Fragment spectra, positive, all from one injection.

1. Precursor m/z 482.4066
intense (over 30%): m/z 283.175 [C12H27O7+]	341.308	482.404 [precursor]
moderate (5 to 30%): m/z 89.061	97.078	133.087	177.109	310.309	464.304	465.379 [C25H53O7+ loss of NH3]
faint (up to 5%): m/z 134.975	175.112	195.036	195.123 [C8H19O5+]	207.031	225.066	283.046	283.201	339.284	347.258	421.279	480.791
Interpretation: Likely formula C25H52O7 ([M+NH4]+, ion C25H56NO7+). Estimated probability 0.93. It comes off at 3.1 min.
Chance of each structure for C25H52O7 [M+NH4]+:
  50% CCCCCCCCCCCCCOCCOCCOCCOCCOCCOCCO
  3% CC(C)CCCCCCCCCCOCCOCCOCCOCCOCCOCCO
  47% other

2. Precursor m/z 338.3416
intense (over 30%): m/z 338.341 [precursor]
moderate (5 to 30%): m/z 303.304 [C22H39+ loss of H2O + NH3]	321.315 [C22H41O+ loss of NH3]
faint (up to 5%): m/z 55.057	57.073	69.072	71.087	81.071 [C6H9+]	83.087 [C6H11+]	95.086 [C7H11+]	97.102 [C7H13+]	109.102 [C8H13+]	111.117 [C8H15+]	114.091 [C6H12NO+]	121.101 [C9H13+]	123.117 [C9H15+]	125.096 [C8H13O+]	128.107 [C7H14NO+]	135.117 [C10H15+]	149.132 [C11H17+]	163.148 [C12H19+]	177.163 [C13H21+]
Interpretation: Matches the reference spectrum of FA 22:1 amide: C22H43NO, ion [M+H]+. It comes off at 4.6 min.

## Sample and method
Source: Mus musculus
Treatment: high-fat diet (54% kcal lard)
Strain: BTBR
Material: sciatic nerve
Method: QTOF positive mode
Time: 36 weeks of age
Genotype: ob/+ heterozygote
Title: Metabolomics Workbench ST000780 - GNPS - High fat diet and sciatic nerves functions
